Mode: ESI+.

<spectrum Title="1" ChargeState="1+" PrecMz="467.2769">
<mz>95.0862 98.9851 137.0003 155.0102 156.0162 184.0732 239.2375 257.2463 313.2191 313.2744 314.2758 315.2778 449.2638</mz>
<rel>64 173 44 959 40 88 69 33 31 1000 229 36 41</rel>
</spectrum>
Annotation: Ion formula C22H44O8P+; adduct and structure open. tR 7.1 min.
Peak assignments: m/z 313.2744 C19H37O3+; m/z 239.2375 C16H31O+; m/z 155.0102 C3H8O5P+; m/z 137.0003 C3H6O4P+; m/z 98.9851 H4O4P+; m/z 95.0862 C7H11+

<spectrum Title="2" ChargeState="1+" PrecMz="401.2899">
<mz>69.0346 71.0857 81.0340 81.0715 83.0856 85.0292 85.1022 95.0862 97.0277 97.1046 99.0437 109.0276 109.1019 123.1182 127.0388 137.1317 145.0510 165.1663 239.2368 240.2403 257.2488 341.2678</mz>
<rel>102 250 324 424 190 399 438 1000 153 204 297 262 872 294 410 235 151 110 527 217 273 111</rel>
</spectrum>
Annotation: Ion formula C22H41O6+; adduct and structure open. tR 7.5 min.
Peak assignments: m/z 341.2678 C20H37O4+ (C2H4O2 lost); m/z 257.2488 C16H33O2+; m/z 239.2368 C16H31O+; m/z 127.0388 C6H7O3+; m/z 109.1019 C8H13+; m/z 99.0437 C5H7O2+; m/z 97.0277 C5H5O2+; m/z 95.0862 C7H11+; m/z 85.1022 C6H13+; m/z 85.0292 C4H5O2+; m/z 83.0856 C6H11+; m/z 81.0340 C5H5O+; m/z 71.0857 C5H11+; m/z 69.0346 C4H5O+

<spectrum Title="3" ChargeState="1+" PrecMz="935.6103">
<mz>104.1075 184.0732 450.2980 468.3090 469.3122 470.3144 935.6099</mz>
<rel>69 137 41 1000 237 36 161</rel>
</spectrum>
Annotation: Ion formula C44H93N2O14P2+; adduct and structure open. Class: Glycerophospholipids. tR 6.4 min.
Peak assignments: m/z 935.6099 precursor; m/z 468.3090 C22H47NO7P+; m/z 450.2980 C22H45NO6P+; m/z 104.1075 C5H14NO+

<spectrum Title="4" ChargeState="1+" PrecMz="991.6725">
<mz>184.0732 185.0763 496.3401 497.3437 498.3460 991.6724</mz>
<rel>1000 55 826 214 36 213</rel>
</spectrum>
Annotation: Ion formula C48H101N2O14P2+; adduct and structure open. tR 6.9 min.
Peak assignments: m/z 991.6724 precursor; m/z 496.3401 C24H51NO7P+

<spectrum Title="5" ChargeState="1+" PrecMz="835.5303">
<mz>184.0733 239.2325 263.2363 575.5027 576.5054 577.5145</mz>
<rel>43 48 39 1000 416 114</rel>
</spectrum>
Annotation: C43H80O13P+; most likely C43H79O13P as [M+H]+. No structure assigned. Class: Glycerophospholipids. tR 8.7 min.
Peak assignments: m/z 575.5027 C37H67O4+

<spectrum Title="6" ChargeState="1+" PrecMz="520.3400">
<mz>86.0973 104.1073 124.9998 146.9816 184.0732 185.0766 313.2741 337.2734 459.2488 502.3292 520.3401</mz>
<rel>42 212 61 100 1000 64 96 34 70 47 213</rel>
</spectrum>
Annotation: Ion formula C26H51NO7P+; adduct and structure open. Class: Glycerophospholipids. tR 6.9 min.
Peak assignments: m/z 520.3401 precursor; m/z 502.3292 C26H49NO6P+ (H2O lost); m/z 313.2741 C19H37O3+; m/z 124.9998 C2H6O4P+; m/z 104.1073 C5H14NO+; m/z 86.0973 C5H12N+

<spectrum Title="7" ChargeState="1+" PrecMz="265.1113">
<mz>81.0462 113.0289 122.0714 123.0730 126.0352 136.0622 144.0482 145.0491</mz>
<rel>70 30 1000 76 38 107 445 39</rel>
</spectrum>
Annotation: C12H17N4OS, seen as [M]+. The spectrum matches Thiamine, Cc1ncc(C[n+]2csc(CCO)c2C)c(=N)[nH]1 (MSI level 2). tR 0.3 min.
Peak assignments: m/z 144.0482 C6H10NOS+; m/z 122.0714 C6H8N3+ (piece *Cc1cnc(C)[nH]c1=N)

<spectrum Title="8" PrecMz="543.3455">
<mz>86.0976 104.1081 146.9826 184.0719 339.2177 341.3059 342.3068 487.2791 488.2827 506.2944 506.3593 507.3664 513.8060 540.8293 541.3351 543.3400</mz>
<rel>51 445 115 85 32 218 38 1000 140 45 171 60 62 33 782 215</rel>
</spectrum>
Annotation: Not annotated. tR 7.7 min.

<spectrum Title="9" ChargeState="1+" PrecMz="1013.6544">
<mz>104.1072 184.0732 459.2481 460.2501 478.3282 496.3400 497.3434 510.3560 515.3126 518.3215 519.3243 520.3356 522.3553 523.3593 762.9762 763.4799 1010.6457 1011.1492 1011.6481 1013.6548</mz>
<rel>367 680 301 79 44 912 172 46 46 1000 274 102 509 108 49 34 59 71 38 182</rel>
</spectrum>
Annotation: Ion formula C48H100N2NaO14P2+; adduct and structure open. Class: Glycerophospholipids. tR 7.1 min.
Peak assignments: m/z 104.1072 C5H14NO+

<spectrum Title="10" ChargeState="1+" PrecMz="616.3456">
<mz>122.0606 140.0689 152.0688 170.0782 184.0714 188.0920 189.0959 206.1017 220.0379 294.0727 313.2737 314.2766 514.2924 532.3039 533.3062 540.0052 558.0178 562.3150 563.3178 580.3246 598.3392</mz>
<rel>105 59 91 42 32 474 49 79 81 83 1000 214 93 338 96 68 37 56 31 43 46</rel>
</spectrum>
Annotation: C27H55NO12P+; most likely C27H54NO12P as [M+H]+. No structure assigned. Class: Glycerophospholipids. tR 6.9 min.
Ranked candidates for C27H54NO12P [M+H]+: CCCCCCCCCCCCCCCC(=O)OCC(O)COP(=O)(O)OCCNCC1(O)OCC(O)C(O)C1O: 0.41; CCCCCCCCCCCCCCCC(=O)OC(CO)COP(=O)(O)OCCNCC1(O)OCC(O)C(O)C1O: 0.13; something else: 0.46
Peak assignments: m/z 580.3246 C27H51NO10P+ (2 H2O lost); m/z 562.3150 C27H49NO9P+ (3 H2O lost); m/z 532.3039 C26H47NO8P+ (CH8O4 lost); m/z 514.2924 C26H45NO7P+; m/z 313.2737 C19H37O3+; m/z 220.0379 C7H11NO5P+; m/z 188.0920 C8H14NO4+; m/z 122.0606 C7H8NO+

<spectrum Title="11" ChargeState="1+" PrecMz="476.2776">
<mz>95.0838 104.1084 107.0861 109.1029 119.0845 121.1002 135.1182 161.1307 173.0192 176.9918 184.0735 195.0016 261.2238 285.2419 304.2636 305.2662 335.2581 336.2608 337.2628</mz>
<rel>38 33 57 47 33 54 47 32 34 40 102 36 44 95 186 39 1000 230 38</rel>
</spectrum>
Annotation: Ion formula C23H43NO7P+; adduct and structure open. Class: Glycerophospholipids. tR 6.5 min.
Peak assignments: m/z 335.2581 C21H35O3+; m/z 304.2636 C20H34NO+; m/z 285.2419 C17H33O3+; m/z 107.0861 C8H11+

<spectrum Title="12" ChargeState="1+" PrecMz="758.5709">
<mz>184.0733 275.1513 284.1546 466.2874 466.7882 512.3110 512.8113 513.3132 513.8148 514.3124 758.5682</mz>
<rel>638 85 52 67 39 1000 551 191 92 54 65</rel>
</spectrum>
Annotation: Fragments are those of a phosphatidylcholine. Mass fits PC 34:2, C42H80NO8P, as [M+H]+. Only the total of carbons and double bonds is known. tR 7.4 min.

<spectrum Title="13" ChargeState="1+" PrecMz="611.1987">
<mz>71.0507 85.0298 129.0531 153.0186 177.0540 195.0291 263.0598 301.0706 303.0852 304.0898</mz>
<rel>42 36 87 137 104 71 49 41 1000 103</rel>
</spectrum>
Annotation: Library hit: Hesperidin; C28H34O15; [M+H]+; COc1ccc(C2CC(=O)c3c(O)cc(OC4OC(COC5OC(C)C(O)C(O)C5O)C(O)C(O)C4O)cc3O2)cc1O. The isomer Neohesperidin (COc1ccc(C2CC(=O)c3c(O)cc(OC4OC(CO)C(O)C(O)C4OC4OC(C)C(O)C(O)C4O)cc3O2)cc1O) fits about as well. Class: Flavonoids. tR 4.1 min.
Peak assignments: m/z 301.0706 C16H13O6+; m/z 195.0291 C9H7O5+; m/z 177.0540 C10H9O3+; m/z 153.0186 C7H5O4+

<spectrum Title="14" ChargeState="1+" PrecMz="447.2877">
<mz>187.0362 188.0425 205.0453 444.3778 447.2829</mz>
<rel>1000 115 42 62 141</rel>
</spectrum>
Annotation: C28H40NaO3+; most likely C28H40O3 as [M+Na]+. No structure assigned. tR 9.7 min.
Peak assignments: m/z 447.2829 precursor; m/z 187.0362 C9H8NaO3+

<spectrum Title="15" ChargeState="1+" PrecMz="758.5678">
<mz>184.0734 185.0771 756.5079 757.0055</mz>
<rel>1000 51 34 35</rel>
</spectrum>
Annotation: Level 3: PC 34:2 | C42H80NO8P | [M+H]+. Sum composition; the individual chains are not resolved. tR 9.9 min.

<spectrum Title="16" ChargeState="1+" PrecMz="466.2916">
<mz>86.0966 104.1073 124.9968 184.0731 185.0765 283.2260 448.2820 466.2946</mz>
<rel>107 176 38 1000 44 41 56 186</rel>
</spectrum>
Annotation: lysophosphatidylcholine; LPC 14:1; C22H44NO7P; [M+H]+. tR 6.1 min.
Peak assignments: m/z 466.2946 precursor; m/z 448.2820 C22H43NO6P+ (H2O lost); m/z 104.1073 C5H14NO+; m/z 86.0966 C5H12N+

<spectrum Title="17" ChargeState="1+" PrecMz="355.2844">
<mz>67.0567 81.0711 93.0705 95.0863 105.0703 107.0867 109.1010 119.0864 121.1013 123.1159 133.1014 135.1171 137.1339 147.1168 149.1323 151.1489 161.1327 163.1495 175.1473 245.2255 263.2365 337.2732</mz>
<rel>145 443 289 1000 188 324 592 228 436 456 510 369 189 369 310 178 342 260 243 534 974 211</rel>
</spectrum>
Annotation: Ion formula C21H39O4+; adduct and structure open. Possibly formed in the source. tR 7.2 min.
Peak assignments: m/z 337.2732 C21H37O3+ (H2O lost); m/z 263.2365 C18H31O+ (C3H8O3 lost); m/z 161.1327 C12H17+; m/z 151.1489 C11H19+; m/z 149.1323 C11H17+; m/z 147.1168 C11H15+; m/z 135.1171 C10H15+; m/z 133.1014 C10H13+; m/z 121.1013 C9H13+; m/z 119.0864 C9H11+; m/z 109.1010 C8H13+; m/z 107.0867 C8H11+; m/z 105.0703 C8H9+; m/z 95.0863 C7H11+; m/z 93.0705 C7H9+

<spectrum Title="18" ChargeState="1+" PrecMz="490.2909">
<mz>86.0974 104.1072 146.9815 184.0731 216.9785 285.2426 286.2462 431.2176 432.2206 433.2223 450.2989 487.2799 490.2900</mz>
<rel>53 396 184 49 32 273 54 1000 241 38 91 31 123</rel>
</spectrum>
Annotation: [M+Na]+ of C22H46NO7P. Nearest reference: LPC 14:0; the fit is partial. tR 6.4 min.
Peak assignments: m/z 490.2900 precursor; m/z 431.2176 C19H37NaO7P+ (C3H9N lost); m/z 285.2426 C17H33O3+; m/z 146.9815 C2H5NaO4P+; m/z 104.1072 C5H14NO+; m/z 86.0974 C5H12N+

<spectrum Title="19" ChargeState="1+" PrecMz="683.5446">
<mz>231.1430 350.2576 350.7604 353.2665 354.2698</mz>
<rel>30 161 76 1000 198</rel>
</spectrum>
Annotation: Ion formula C38H76NaO8+; adduct and structure open. tR 8.5 min.
Peak assignments: m/z 353.2665 C19H38NaO4+

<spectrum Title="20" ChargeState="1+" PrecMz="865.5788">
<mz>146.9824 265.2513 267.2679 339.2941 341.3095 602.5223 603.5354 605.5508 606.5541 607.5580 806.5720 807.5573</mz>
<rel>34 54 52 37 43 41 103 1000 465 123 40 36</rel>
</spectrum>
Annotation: C45H86O13P+; most likely C45H85O13P as [M+H]+. No structure assigned. Class: Glycerophospholipids. tR 9.0 min.
Peak assignments: m/z 605.5508 C39H73O4+; m/z 603.5354 C39H71O4+; m/z 267.2679 C18H35O+

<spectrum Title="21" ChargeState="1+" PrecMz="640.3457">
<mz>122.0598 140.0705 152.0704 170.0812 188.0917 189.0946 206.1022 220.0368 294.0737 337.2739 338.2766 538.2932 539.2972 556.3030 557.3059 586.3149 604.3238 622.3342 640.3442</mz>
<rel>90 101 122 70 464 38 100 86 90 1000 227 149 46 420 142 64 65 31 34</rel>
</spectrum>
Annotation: C29H55NO12P+; most likely C29H54NO12P as [M+H]+. No structure assigned. Class: Glycerophospholipids. tR 6.7 min.
Ranked candidates for C29H54NO12P [M+H]+: CCCCCC=CCC=CCCCCCCCC(=O)OCC(O)COP(=O)(O)OCCNCC1(O)OCC(O)C(O)C1O: 0.44; CCCCCC=CCC=CCCCCCCCC(=O)OC(CO)COP(=O)(O)OCCNCC1(O)OCC(O)C(O)C1O: 0.27; Hexosyl LPE 18:2, CCCCCC=CCC=CCCCCCCCC(=O)OC(CO)COP(=O)(O)OCCNC1OC(CO)C(O)C(O)C1O: 0.06; something else: 0.23
Peak assignments: m/z 640.3442 precursor; m/z 604.3238 C29H51NO10P+ (2 H2O lost); m/z 586.3149 C29H49NO9P+ (3 H2O lost); m/z 556.3030 C28H47NO8P+ (CH8O4 lost); m/z 538.2932 C28H45NO7P+; m/z 337.2739 C21H37O3+; m/z 294.0737 C10H17NO7P+; m/z 220.0368 C7H11NO5P+; m/z 206.1022 C8H16NO5+; m/z 188.0917 C8H14NO4+; m/z 170.0812 C8H12NO3+; m/z 152.0704 C8H10NO2+; m/z 140.0705 C7H10NO2+; m/z 122.0598 C7H8NO+

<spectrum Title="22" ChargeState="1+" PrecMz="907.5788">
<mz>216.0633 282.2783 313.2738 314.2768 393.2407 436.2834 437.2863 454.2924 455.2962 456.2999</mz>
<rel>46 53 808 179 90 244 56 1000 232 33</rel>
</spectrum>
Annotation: Ion formula C42H89N2O14P2+; adduct and structure open. Class: Glycerophospholipids. tR 7.0 min.
Peak assignments: m/z 436.2834 C21H43NO6P+; m/z 313.2738 C19H37O3+; m/z 216.0633 C5H15NO6P+

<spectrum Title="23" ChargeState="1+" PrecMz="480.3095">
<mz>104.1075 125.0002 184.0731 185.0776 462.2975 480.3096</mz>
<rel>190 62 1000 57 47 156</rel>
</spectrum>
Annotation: lysophosphatidylcholine; LPC 15:1; C23H46NO7P; [M+H]+. tR 6.4 min.
Peak assignments: m/z 480.3096 precursor; m/z 462.2975 C23H45NO6P+ (H2O lost); m/z 125.0002 C2H6O4P+; m/z 104.1075 C5H14NO+

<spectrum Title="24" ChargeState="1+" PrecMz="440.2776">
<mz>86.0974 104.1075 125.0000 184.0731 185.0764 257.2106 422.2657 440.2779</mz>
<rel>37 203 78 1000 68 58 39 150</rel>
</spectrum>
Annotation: Lipid: LPC 12:0 (C20H42NO7P, [M+H]+). tR 5.8 min.
Peak assignments: m/z 440.2779 precursor; m/z 257.2106 C15H29O3+; m/z 125.0000 C2H6O4P+; m/z 104.1075 C5H14NO+

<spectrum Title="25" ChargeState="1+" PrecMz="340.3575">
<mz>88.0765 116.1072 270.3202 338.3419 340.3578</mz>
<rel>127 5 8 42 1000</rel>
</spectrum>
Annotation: C22H46NO+; most likely C22H45NO as [M+H]+. No structure assigned. tR 10.0 min.
Ranked candidates for C22H45NO [M+H]+: N-octadecylbutanamide, CCCCCCCCCCCCCCCCCCNC(=O)CCC: 0.11; 4-octadecylmorpholine, CCCCCCCCCCCCCCCCCCN1CCOCC1: 0.06; 2-methyl-N-octadecylpropanamide, CCCCCCCCCCCCCCCCCCNC(=O)C(C)C: 0.03; something else: 0.80
Peak assignments: m/z 340.3578 precursor; m/z 116.1072 C6H14NO+; m/z 88.0765 C4H10NO+

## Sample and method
Source given for the study: food metagenome
Mass spectrometer: maXis
Preparation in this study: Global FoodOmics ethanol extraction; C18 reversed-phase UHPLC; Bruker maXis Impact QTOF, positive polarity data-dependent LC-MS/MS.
Sample: method: C18 RP-UHPLC, positive mode, Bruker maXis Impact; material: minute rice; microwaved; extract: ethanol; setting: food; food type: Rice_white_cooked_fat_not_added_in_cooking
Data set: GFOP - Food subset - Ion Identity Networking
